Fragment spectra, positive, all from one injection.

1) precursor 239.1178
- 239.1177 <1000> [C15H15N2O+ precursor]
- 225.1007 <43>
- 224.0944 <118> [C14H12N2O+•]
- 222.0909 <33> [C15H12NO+]
- 211.1236 <121> [C14H15N2+]
- 198.0912 <164> [C13H12NO+]
- 196.0990 <29>
- 167.0161 <208>
- 160.0757 <69> [C10H10NO+]
- 158.0601 <56> [C10H8NO+]
- 148.0716 <45>
- 147.0679 <536> [C9H9NO+•]
- 146.0601 <452> [C9H8NO+]
- 130.0650 <40> [C9H8N+]
- 118.0653 <140> [C8H8N+]
- 94.0656 <57> [C6H8N+]
- 81.0702 <26> [C6H9+]
- 80.0499 <67> [C5H6N+]
Interpretation: Composition C15H15N2O+; not identified further. It comes off at 3.6 min.

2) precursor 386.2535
- 275.1634 <49>
- 229.1578 <37>
- 159.0800 <26>
- 147.0803 <78> [C10H11O+]
- 135.0800 <25>
- 109.1010 <24>
- 109.0649 <27>
- 107.0856 <28>
- 107.0493 <44> [C7H7O+]
- 99.0440 <32>
- 95.0858 <24>
- 81.0702 <34>
- 75.1003 <50>
- 74.0970 <1000>
- 57.0706 <84> [C4H9+]
Interpretation: Composition C20H36NO6+; not identified further. It comes off at 3.7 min.

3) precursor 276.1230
- 276.1227 <1000> [C15H18NO4+ precursor]
- 258.1123 <234> [C15H16NO3+]
- 217.1227 <38> [C14H17O2+]
- 217.0849 <43>
- 192.0655 <80> [C10H10NO3+]
- 174.0547 <125> [C10H8NO2+]
- 159.1167 <47> [C12H15+]
- 135.0807 <35> [C9H11O+]
- 133.1012 <46> [C10H13+]
- 123.0804 <37> [C8H11O+]
- 121.1011 <44> [C9H13+]
- 119.0855 <38> [C9H11+]
- 109.0649 <40> [C7H9O+]
- 107.0856 <59> [C8H11+]
- 105.0701 <46> [C8H9+]
- 95.0856 <52> [C7H11+]
- 93.0702 <36> [C7H9+]
- 81.0702 <44> [C6H9+]
Interpretation: Composition C15H18NO4+; not identified further. It comes off at 3.9 min.

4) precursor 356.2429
- 259.1321 <29>
- 231.1364 <31>
- 217.8777 <90>
- 215.1055 <46>
- 189.0904 <34>
- 151.0389 <71> [C8H7O3+]
- 149.0956 <44> [C10H13O+]
- 139.0752 <30>
- 137.0594 <48> [C8H9O2+]
- 135.0809 <34>
- 123.0806 <30>
- 111.0806 <35>
- 109.1011 <31>
- 107.0855 <41> [C8H11+]
- 81.0704 <33>
- 75.1001 <48>
- 74.0970 <1000>
- 57.0705 <104> [C4H9+]
Interpretation: Composition C19H34NO5+; not identified further. It comes off at 4.0 min.

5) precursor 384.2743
- 303.1574 <25>
- 285.1476 <29>
- 161.0957 <24>
- 135.0802 <28>
- 133.1006 <24>
- 121.1013 <29>
- 121.0650 <28>
- 117.0909 <28>
- 109.0653 <29>
- 107.0860 <34>
- 99.0442 <28>
- 97.0649 <26>
- 95.0496 <28>
- 81.0705 <26>
- 75.1003 <44>
- 74.0970 <1000> [C4H12N+]
- 59.0498 <141> [C3H7O+]
- 57.0705 <82> [C4H9+]
Interpretation: Composition C21H38NO5+; not identified further. It comes off at 4.0 min.

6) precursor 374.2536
- 187.1111 <45>
- 173.0958 <38>
- 151.0392 <114> [C8H7O3+]
- 149.0961 <49> [C10H13O+]
- 145.1016 <48> [C11H13+]
- 135.0806 <43> [C9H11O+]
- 123.0804 <36>
- 121.1016 <42> [C9H13+]
- 119.0857 <48> [C9H11+]
- 109.1013 <36>
- 107.0856 <50> [C8H11+]
- 105.0702 <42> [C8H9+]
- 93.0704 <39>
- 83.0495 <38>
- 81.0704 <39>
- 75.1003 <53>
- 74.0970 <1000> [C4H12N+]
- 57.0705 <80> [C4H9+]
Interpretation: Composition C19H36NO6+; not identified further. Another ion of the same compound would help confirm this. It comes off at 4.1 min.

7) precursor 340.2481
- 251.1427 <51>
- 218.7462 <108>
- 216.1107 <52>
- 187.1114 <50> [C13H15O+]
- 147.0806 <41> [C10H11O+]
- 145.1010 <35>
- 137.0596 <58> [C8H9O2+]
- 123.0808 <38>
- 121.1015 <34>
- 97.0653 <46> [C6H9O+]
- 95.0856 <48> [C7H11+]
- 93.0703 <36>
- 83.0495 <34>
- 81.0704 <41> [C6H9+]
- 75.1002 <44>
- 74.0970 <1000>
- 71.0494 <35>
- 57.0706 <104> [C4H9+]
Interpretation: Composition C19H34NO4+; not identified further. It comes off at 4.2 min.

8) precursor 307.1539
- 261.1478 <176>
- 220.2397 <197>
- 217.1585 <554> [C15H21O+]
- 216.1461 <205>
- 215.1429 <1000> [C15H19O+]
- 197.1324 <380> [C15H17+]
- 173.1325 <345> [C13H17+]
- 159.1166 <302> [C12H15+]
- 159.0803 <150> [C11H11O+]
- 145.1010 <159> [C11H13+]
- 131.0853 <144> [C10H11+]
- 123.0804 <139> [C8H11O+]
- 109.0647 <152> [C7H9O+]
- 81.0702 <149> [C6H9+]
- 74.0971 <328>
- 71.0497 <168> [C4H7O+]
- 69.0704 <139> [C5H9+]
- 59.0497 <198> [C3H7O+]
Interpretation: Likely formula C17H22O5 ([M+H]+, ion C17H23O5+). It comes off at 4.4 min.
Candidates for C17H22O5 [M+H]+, with the chance of each: Tenulin, CC1CC2OC(=O)C3(C)C2C(OC3(C)O)C2(C)C(=O)C=CC12: 24%; CC1CCC23C4C(=O)OC2(C1)OC1OC(=O)C4C1(C)C3(C)C: 8%; CC12C(=O)OC3CC4C(=O)CCCC4C4(CCC1(O)OC4)C32: 5%; none of these: 63%

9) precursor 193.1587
- 193.1585 <1000> [C13H21O+ precursor]
- 188.9247 <190>
- 175.1483 <129> [C13H19+]
- 170.9728 <152>
- 147.1165 <130> [C11H15+]
- 141.9694 <163>
- 137.0961 <973> [C9H13O+]
- 135.1168 <191> [C10H15+]
- 135.0440 <588>
- 123.0807 <218> [C8H11O+]
- 121.1012 <169> [C9H13+]
- 119.0853 <142> [C9H11+]
- 107.9599 <175>
- 107.0859 <185> [C8H11+]
- 95.0859 <171> [C7H11+]
- 81.0704 <132> [C6H9+]
- 69.0705 <570> [C5H9+]
- 58.0659 <218>
Interpretation: Composition C13H21O+; not identified further. It comes off at 4.5 min.
Candidates for C13H20O [M+H]+, with the chance of each: 5,8-Megastigmadien-4-one, CC=CCC1=C(C)C(=O)CCC1(C)C: 20%; Myrac aldehyde, CC(C)=CCCC1=CCC(C=O)CC1: 15%; 4-[(E)-4-methylpent-2-enyl]cyclohex-3-ene-1-carbaldehyde, CC(C)C=CCC1=CCC(C=O)CC1: 9%; none of these: 56%

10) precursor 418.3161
- 400.1967 <21>
- 149.0233 <150> [C8H5O3+]
- 95.0858 <28>
- 85.1017 <61> [C6H13+]
- 75.1003 <57>
- 74.0970 <1000> [C4H12N+]
- 71.0861 <203> [C5H11+]
- 57.0706 <224> [C4H9+]
Interpretation: Composition C22H44NO6+; not identified further. It comes off at 4.5 min.

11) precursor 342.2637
- 342.2640 <61> [C19H36NO4+ precursor]
- 283.1679 <56>
- 215.1427 <32>
- 207.1168 <30>
- 173.1317 <38>
- 169.1008 <31>
- 159.0788 <32>
- 119.0857 <33>
- 107.0857 <42> [C8H11+]
- 105.0701 <32>
- 95.0858 <43> [C7H11+]
- 89.0601 <49>
- 85.0653 <45> [C5H9O+]
- 81.0701 <65> [C6H9+]
- 75.1003 <48>
- 74.0970 <1000> [C4H12N+]
- 58.0658 <190> [C3H8N+]
- 57.0705 <128> [C4H9+]
Interpretation: Composition C19H36NO4+; not identified further. It comes off at 4.6 min.

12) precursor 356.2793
- 356.2790 <438> [C20H38NO4+ precursor]
- 341.1767 <64>
- 315.1960 <82>
- 313.1983 <179>
- 269.1882 <185>
- 251.1777 <97>
- 217.1215 <65>
- 197.1314 <104>
- 137.0596 <58> [C8H9O2+]
- 123.1172 <212> [C9H15+]
- 107.0858 <59> [C8H11+]
- 95.0858 <93> [C7H11+]
- 81.0704 <91> [C6H9+]
- 74.0970 <929> [C4H12N+]
- 73.0844 <63>
- 72.0813 <1000> [C4H10N+]
- 71.0495 <52> [C4H7O+]
- 57.0705 <88> [C4H9+]
Interpretation: Likely formula C20H37NO4 ([M+H]+, ion C20H38NO4+). It comes off at 4.6 min.
Candidates for C20H37NO4 [M+H]+, with the chance of each: COC(=O)CCCCCCCC(=O)OC1CC(C)(C)N(C)C(C)(C)C1: 38%; CN1C(C)(C)CC(OC(=O)CCCCCCCCC(=O)O)CC1(C)C: 16%; none of these: 46%

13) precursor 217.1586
- 217.1587 <1000> [C15H21O+ precursor]
- 203.1417 <104>
- 202.1351 <140> [C14H18O+•]
- 200.0525 <117>
- 196.9312 <178>
- 194.9434 <595>
- 175.1117 <585> [C12H15O+]
- 173.1327 <116> [C13H17+]
- 172.9518 <135>
- 161.0960 <923> [C11H13O+]
- 159.1165 <174> [C12H15+]
- 157.1007 <116> [C12H13+]
- 135.0804 <399> [C9H11O+]
- 131.0849 <105> [C10H11+]
- 121.0651 <188> [C8H9O+]
- 120.0554 <123>
- 119.0852 <138> [C9H11+]
- 69.0703 <123> [C5H9+]
Interpretation: Composition C15H21O+; not identified further. It comes off at 4.7 min.
Candidates for C15H20O [M+H]+, with the chance of each: Atractylon, C=C1CCCC2(C)Cc3occ(C)c3CC12: 15%; CC1C=C2C(=O)C3(C)C=CC(C)(C)C3C2C1: 4%; none of these: 81%

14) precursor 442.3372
- 219.1016 <76>
- 178.1232 <25>
- 175.1341 <28>
- 120.0562 <34>
- 117.0916 <147> [C6H13O2+]
- 107.0858 <34>
- 93.0697 <26>
- 91.0577 <52>
- 75.1000 <53>
- 74.0970 <1000>
- 73.0474 <43>
- 60.0531 <33>
- 59.0498 <705> [C3H7O+]
- 57.0705 <73> [C4H9+]
Interpretation: Composition C21H48NO8+; not identified further. Class: Organooxygen compounds. It comes off at 4.8 min.

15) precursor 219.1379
- 219.1379 <209> [C14H19O2+ precursor]
- 203.1434 <364>
- 202.1304 <166>
- 201.1271 <1000> [C14H17O+]
- 196.9333 <252>
- 186.1035 <310> [C13H14O+•]
- 174.9846 <297>
- 173.1326 <141> [C13H17+]
- 173.0953 <136>
- 172.9522 <165>
- 161.0960 <187> [C11H13O+]
- 154.9416 <171>
- 133.1010 <172> [C10H13+]
- 119.0854 <212> [C9H11+]
- 107.0855 <147> [C8H11+]
- 105.0698 <180> [C8H9+]
- 93.0704 <139> [C7H9+]
- 90.9768 <209>
Interpretation: Composition C14H19O2+; not identified further. It comes off at 4.9 min.

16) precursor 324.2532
- 303.3180 <50>
- 253.1204 <52>
- 220.1767 <196>
- 219.1742 <1000> [C15H23O+]
- 190.0849 <57>
- 167.1064 <51> [C10H15O2+]
- 145.1012 <49> [C11H13+]
- 133.1001 <53>
- 121.1002 <55>
- 107.0852 <53> [C8H11+]
- 106.0864 <375> [C4H12NO2+]
- 95.0856 <64> [C7H11+]
- 93.0699 <92> [C7H9+]
- 89.0597 <55>
- 81.0705 <92> [C6H9+]
- 74.0970 <734> [C4H12N+]
- 67.0548 <51> [C5H7+]
- 57.0704 <56> [C4H9+]
Interpretation: Likely formula C19H33NO3 ([M+H]+, ion C19H34NO3+). Class: Benzene and substituted derivatives. It comes off at 5.0 min.
Candidates for C19H33NO3 [M+H]+, with the chance of each: 4-[[bis(2-hydroxyethyl)amino]methyl]-2,6-ditert-butylphenol, CC(C)(C)c1cc(CN(CCO)CCO)cc(C(C)(C)C)c1O: 47%; none of these: 53%

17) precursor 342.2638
- 278.1505 <42>
- 185.0963 <42> [C13H13O+]
- 183.1173 <40> [C14H15+]
- 149.0953 <44>
- 147.0805 <58> [C10H11O+]
- 131.0857 <45> [C10H11+]
- 123.0810 <39>
- 121.1007 <45> [C9H13+]
- 107.0860 <39>
- 83.0497 <42> [C5H7O+]
- 81.0702 <37>
- 75.1002 <50>
- 74.0970 <1000> [C4H12N+]
- 69.0701 <39>
- 57.0705 <123> [C4H9+]
Interpretation: Composition C19H36NO4+; not identified further. It comes off at 5.0 min.

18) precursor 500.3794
- 303.3186 <30>
- 217.9167 <168>
- 175.1319 <48>
- 137.0600 <33>
- 135.1186 <34>
- 118.8774 <28>
- 118.0951 <27>
- 117.0913 <248> [C6H13O2+]
- 74.0970 <571>
- 59.0498 <1000> [C3H7O+]
- 57.0705 <61> [C4H9+]
- 57.0343 <60> [C3H5O+]
Interpretation: Composition C24H54NO9+; not identified further. Class: Organooxygen compounds. It comes off at 5.4 min.

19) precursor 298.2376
- 255.1726 <47>
- 253.1941 <47>
- 241.1581 <78>
- 218.1553 <200> [C14H20NO+]
- 213.1268 <55>
- 211.1474 <60>
- 187.1124 <63>
- 161.0962 <66> [C11H13O+]
- 147.0807 <69> [C10H11O+]
- 133.1018 <58> [C10H13+]
- 107.0860 <52> [C8H11+]
- 95.0861 <78> [C7H11+]
- 93.0700 <54> [C7H9+]
- 81.0702 <46> [C6H9+]
- 75.1003 <49>
- 74.0970 <1000>
- 69.0701 <63> [C5H9+]
- 57.0705 <116> [C4H9+]
Interpretation: Composition C17H32NO3+; not identified further. It comes off at 5.5 min.

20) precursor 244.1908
- 228.2323 <145>
- 227.1839 <187>
- 226.1799 <1000> [C13H24NO2+]
- 180.1745 <497> [C12H22N+]
- 163.1482 <300> [C12H19+]
- 124.0871 <250>
- 123.0438 <212> [C7H7O2+]
- 121.1015 <138> [C9H13+]
- 107.0856 <211> [C8H11+]
- 106.0863 <176> [C4H12NO2+]
- 97.1016 <196> [C7H13+]
- 95.0858 <260> [C7H11+]
- 93.0701 <135> [C7H9+]
- 88.0761 <222> [C4H10NO+]
- 83.0862 <249> [C6H11+]
- 81.0704 <315> [C6H9+]
- 69.0705 <150> [C5H9+]
- 57.0706 <201> [C4H9+]
Interpretation: Likely formula C13H25NO3 ([M+H]+, ion C13H26NO3+). Class: Fatty Acyls. It comes off at 5.5 min.
Candidates for C13H25NO3 [M+H]+, with the chance of each: 13-amino-13-oxotridecanoic acid, NC(=O)CCCCCCCCCCCC(=O)O (in silico): 21%; none of these: 79%

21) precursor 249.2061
- 226.9528 <60>
- 222.9607 <83>
- 161.0965 <60>
- 147.1169 <65> [C11H15+]
- 145.1006 <69>
- 133.1008 <71> [C10H13+]
- 123.0805 <64> [C8H11O+]
- 121.1016 <62> [C9H13+]
- 119.0860 <64> [C9H11+]
- 109.1013 <58> [C8H13+]
- 107.0859 <87> [C8H11+]
- 105.0700 <60> [C8H9+]
- 95.0857 <100> [C7H11+]
- 93.0703 <58> [C7H9+]
- 83.0492 <58> [C5H7O+]
- 81.0703 <90> [C6H9+]
- 59.0498 <1000> [C3H7O+]
- 57.0706 <197> [C4H9+]
Interpretation: Likely formula C13H28O4 ([M+H]+, ion C13H29O4+). Class: Organooxygen compounds. It comes off at 5.5 min.

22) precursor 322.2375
- 311.8116 <45>
- 299.0605 <103>
- 201.0544 <118>
- 151.0388 <553> [C8H7O3+]
- 151.0257 <71>
- 137.0592 <65> [C8H9O2+]
- 133.9595 <47>
- 123.0807 <48> [C8H11O+]
- 121.1013 <50> [C9H13+]
- 107.0859 <79> [C8H11+]
- 103.9125 <45>
- 95.0854 <52> [C7H11+]
- 93.0696 <58> [C7H9+]
- 81.0704 <64> [C6H9+]
- 75.1002 <103>
- 74.0970 <1000>
- 71.0496 <51> [C4H7O+]
- 57.0704 <88> [C4H9+]
Interpretation: Composition C19H32NO3+; not identified further. It comes off at 5.8 min.

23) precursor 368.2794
- 303.3475 <58>
- 285.0115 <48>
- 219.7486 <147>
- 199.0036 <43>
- 137.0584 <47>
- 109.0656 <50> [C7H9O+]
- 93.0701 <47> [C7H9+]
- 91.0575 <65>
- 81.0701 <47> [C6H9+]
- 75.1003 <44>
- 74.0970 <1000> [C4H12N+]
- 73.0470 <59>
- 72.0812 <53> [C4H10N+]
- 69.0701 <47> [C5H9+]
- 57.0705 <123> [C4H9+]
Interpretation: Composition C21H38NO4+; not identified further. It comes off at 5.9 min.

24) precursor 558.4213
- 225.1684 <29>
- 207.0281 <23>
- 175.1316 <51>
- 118.0946 <25>
- 117.0912 <197> [C6H13O2+]
- 97.0646 <23>
- 74.0969 <327>
- 60.0532 <28>
- 59.0498 <1000> [C3H7O+]
- 57.0706 <29>
- 57.0342 <58> [C3H5O+]
Interpretation: Composition C27H60NO10+; not identified further. Class: Organooxygen compounds. It comes off at 6.0 min.

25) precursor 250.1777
- 250.1777 <1000> [C13H25NNaO2+ precursor]
- 222.9607 <86>
- 200.9182 <90>
- 171.1128 <80>
- 155.0846 <81>
- 133.1009 <99> [C10H13+]
- 121.1014 <78> [C9H13+]
- 119.0856 <146> [C9H11+]
- 109.1013 <122> [C8H13+]
- 107.0856 <131> [C8H11+]
- 105.0696 <102> [C8H9+]
- 104.1073 <157> [C5H14NO+]
- 95.0858 <154> [C7H11+]
- 93.0701 <119> [C7H9+]
- 81.0703 <173> [C6H9+]
- 69.0701 <89> [C5H9+]
- 59.0497 <254> [C3H7O+]
- 57.0703 <88> [C4H9+]
Interpretation: Composition C13H25NNaO2+; not identified further. Another ion of the same compound would help confirm this. It comes off at 6.0 min.

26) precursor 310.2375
- 267.1739 <101>
- 225.1270 <100>
- 222.2730 <50>
- 221.0538 <51>
- 218.8942 <231>
- 211.1115 <61>
- 185.0957 <69>
- 159.0802 <146> [C11H11O+]
- 145.1014 <54> [C11H13+]
- 121.1009 <69> [C9H13+]
- 119.0859 <91> [C9H11+]
- 107.0857 <59> [C8H11+]
- 105.0703 <51> [C8H9+]
- 95.0857 <61> [C7H11+]
- 93.0700 <51> [C7H9+]
- 84.0072 <56>
- 74.0970 <1000> [C4H12N+]
- 57.0706 <76> [C4H9+]
Interpretation: Composition C18H32NO3+; not identified further. It comes off at 6.0 min.

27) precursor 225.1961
- 225.1958 <568> [C13H25N2O+ precursor]
- 217.9917 <161>
- 193.1586 <112>
- 175.1478 <304>
- 133.1011 <136> [C10H13+]
- 119.0856 <107> [C9H11+]
- 109.1015 <553> [C8H13+]
- 107.0857 <104> [C8H11+]
- 100.1125 <333> [C6H14N+]
- 97.1015 <242> [C7H13+]
- 95.0860 <1000> [C7H11+]
- 93.0706 <153> [C7H9+]
- 90.9771 <330>
- 83.0860 <533> [C6H11+]
- 81.0704 <482> [C6H9+]
- 69.0704 <263> [C5H9+]
- 67.0549 <351> [C5H7+]
- 55.0549 <280> [C4H7+]
Interpretation: Likely formula C13H24N2O ([M+H]+, ion C13H25N2O+). It comes off at 6.1 min.

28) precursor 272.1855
- 256.2620 <98>
- 255.1584 <171>
- 227.1425 <92>
- 196.1410 <145>
- 195.1378 <1000> [C12H19O2+]
- 157.1006 <92>
- 149.1317 <93>
- 145.1006 <102> [C11H13+]
- 139.0748 <105> [C8H11O2+]
- 135.0798 <93> [C9H11O+]
- 131.0850 <80> [C10H11+]
- 109.1008 <161> [C8H13+]
- 106.0863 <134>
- 93.0704 <80> [C7H9+]
- 88.0758 <175>
- 74.0967 <104>
- 71.0858 <84> [C5H11+]
- 57.0704 <186> [C4H9+]
Interpretation: Composition C14H26NO4+; not identified further. It comes off at 6.2 min.

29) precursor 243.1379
- 243.1375 <1000> [C16H19O2+ precursor]
- 225.1269 <115>
- 219.9485 <89>
- 215.1430 <322> [C15H19O+]
- 201.1280 <86> [C14H17O+]
- 197.1320 <90> [C15H17+]
- 196.9315 <86>
- 185.0949 <93>
- 173.0960 <84> [C12H13O+]
- 169.1009 <83> [C13H13+]
- 147.0802 <129> [C10H11O+]
- 145.1006 <95> [C11H13+]
- 123.0805 <228> [C8H11O+]
- 121.0285 <110> [C7H5O2+]
- 119.0855 <87> [C9H11+]
- 107.0857 <133> [C8H11+]
- 95.0859 <516> [C7H11+]
- 81.0700 <90> [C6H9+]
Interpretation: Composition C16H19O2+; not identified further. It comes off at 6.5 min.

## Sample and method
Source given for the study: environmental samples
MS platform: Q Exactive HF
Preparation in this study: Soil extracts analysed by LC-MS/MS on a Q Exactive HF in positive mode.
Method: positive mode LC-MS/MS, Q Exactive HF
Setting: forest
Material: forest soil
Data set: Tuebingen Forest Soil Meta-Metabolome
Keywords: Soil, Meta-Metabolome
Repository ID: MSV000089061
